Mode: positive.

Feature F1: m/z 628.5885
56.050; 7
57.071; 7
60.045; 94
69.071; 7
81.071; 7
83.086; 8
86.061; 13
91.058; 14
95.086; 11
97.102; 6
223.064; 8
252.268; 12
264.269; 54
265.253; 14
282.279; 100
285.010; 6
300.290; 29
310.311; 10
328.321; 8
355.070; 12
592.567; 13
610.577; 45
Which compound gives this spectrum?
Ion C38H78NO5+, likely [M+H]+ of C38H77NO5; structure open. Elutes at 5.6 min.
Peaks:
  m/z 56.050 C3H6N+
  m/z 57.071 C4H9+
  m/z 60.045 C2H6NO+
  m/z 69.071 C5H9+
  m/z 81.071 C6H9+
  m/z 83.086 C6H11+
  m/z 86.061 C4H8NO+
  m/z 95.086 C7H11+
  m/z 97.102 C7H13+
  m/z 252.268 C17H34N+
  m/z 264.269 C18H34N+
  m/z 265.253 C18H33O+
  m/z 282.279 C18H36NO+
  m/z 300.290 C18H38NO2+
  m/z 310.311 C20H40NO+
  m/z 328.321 C20H42NO2+
  m/z 592.567 C38H74NO3+ (2 H2O lost)
  m/z 610.577 C38H76NO4+ (H2O lost)

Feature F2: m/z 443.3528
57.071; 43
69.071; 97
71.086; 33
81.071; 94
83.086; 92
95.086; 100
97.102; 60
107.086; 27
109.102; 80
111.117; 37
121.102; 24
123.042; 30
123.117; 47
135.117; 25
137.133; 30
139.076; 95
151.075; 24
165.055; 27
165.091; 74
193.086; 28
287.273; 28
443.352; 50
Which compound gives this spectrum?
Composition C29H47O3+; not identified further. Elutes at 5.7 min.
Peaks:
  m/z 57.071 C4H9+
  m/z 69.071 C5H9+
  m/z 71.086 C5H11+
  m/z 81.071 C6H9+
  m/z 83.086 C6H11+
  m/z 95.086 C7H11+
  m/z 97.102 C7H13+
  m/z 107.086 C8H11+
  m/z 109.102 C8H13+
  m/z 111.117 C8H15+
  m/z 121.102 C9H13+
  m/z 123.117 C9H15+
  m/z 135.117 C10H15+
  m/z 137.133 C10H17+
  m/z 139.076 C8H11O2+
  m/z 151.075 C9H11O2+
  m/z 165.055 C9H9O3+
  m/z 165.091 C10H13O2+
  m/z 193.086 C11H13O3+
  m/z 287.273 C21H35+
  m/z 443.352 precursor

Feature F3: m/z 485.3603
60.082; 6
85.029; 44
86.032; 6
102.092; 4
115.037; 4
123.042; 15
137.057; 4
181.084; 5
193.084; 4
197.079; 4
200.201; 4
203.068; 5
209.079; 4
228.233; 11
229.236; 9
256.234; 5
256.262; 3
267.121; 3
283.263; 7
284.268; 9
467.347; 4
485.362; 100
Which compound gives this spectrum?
Composition C29H50NaO4+; not identified further. Another ion of the same compound would help confirm this. Elutes at 5.8 min.
Peaks:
  m/z 85.029 C4H5O2+
  m/z 115.037 C3H8NaO3+
  m/z 123.042 C5H8NaO2+
  m/z 137.057 C6H10NaO2+
  m/z 181.084 C8H14NaO3+
  m/z 193.084 C9H14NaO3+
  m/z 197.079 C8H14NaO4+
  m/z 203.068 C10H12NaO3+
  m/z 209.079 C9H14NaO4+
  m/z 283.263 C18H35O2+
  m/z 485.362 precursor

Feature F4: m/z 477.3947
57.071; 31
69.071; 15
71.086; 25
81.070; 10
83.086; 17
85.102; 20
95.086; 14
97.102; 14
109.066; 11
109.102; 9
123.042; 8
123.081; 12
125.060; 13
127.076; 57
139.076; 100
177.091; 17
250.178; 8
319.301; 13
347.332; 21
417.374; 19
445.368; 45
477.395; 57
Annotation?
Composition C30H53O4+; not identified further. Elutes at 5.8 min.
Peaks:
  m/z 57.071 C4H9+
  m/z 69.071 C5H9+
  m/z 71.086 C5H11+
  m/z 81.070 C6H9+
  m/z 83.086 C6H11+
  m/z 85.102 C6H13+
  m/z 95.086 C7H11+
  m/z 97.102 C7H13+
  m/z 109.066 C7H9O+
  m/z 109.102 C8H13+
  m/z 123.081 C8H11O+
  m/z 125.060 C7H9O2+
  m/z 127.076 C7H11O2+
  m/z 139.076 C8H11O2+
  m/z 177.091 C11H13O2+
  m/z 319.301 C22H39O+
  m/z 347.332 C24H43O+
  m/z 417.374 C28H49O2+ (C2H4O2 lost)
  m/z 445.368 C29H49O3+ (CH4O lost)
  m/z 477.395 precursor

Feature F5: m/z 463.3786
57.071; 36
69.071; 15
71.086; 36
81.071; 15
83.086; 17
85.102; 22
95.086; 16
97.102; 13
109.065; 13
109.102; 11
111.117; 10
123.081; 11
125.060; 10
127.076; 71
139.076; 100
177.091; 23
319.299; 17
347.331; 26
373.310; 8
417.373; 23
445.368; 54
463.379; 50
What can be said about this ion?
Composition C29H51O4+; not identified further. Elutes at 5.9 min.
Peaks:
  m/z 57.071 C4H9+
  m/z 69.071 C5H9+
  m/z 71.086 C5H11+
  m/z 81.071 C6H9+
  m/z 83.086 C6H11+
  m/z 85.102 C6H13+
  m/z 95.086 C7H11+
  m/z 97.102 C7H13+
  m/z 109.065 C7H9O+
  m/z 109.102 C8H13+
  m/z 111.117 C8H15+
  m/z 123.081 C8H11O+
  m/z 125.060 C7H9O2+
  m/z 127.076 C7H11O2+
  m/z 139.076 C8H11O2+
  m/z 177.091 C11H13O2+
  m/z 319.299 C22H39O+
  m/z 347.331 C24H43O+
  m/z 373.310 C25H41O2+ (C4H10O2 lost)
  m/z 417.373 C28H49O2+ (CH2O2 lost)
  m/z 445.368 C29H49O3+ (H2O lost)
  m/z 463.379 precursor

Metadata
Organism or sample type: Mus musculus
Instrument: Q Exactive
Run details: treatment: no spike-in; genotype: ApoE knockout; material: feces
Study: ApoE KO additional experiments with bile acids
Repository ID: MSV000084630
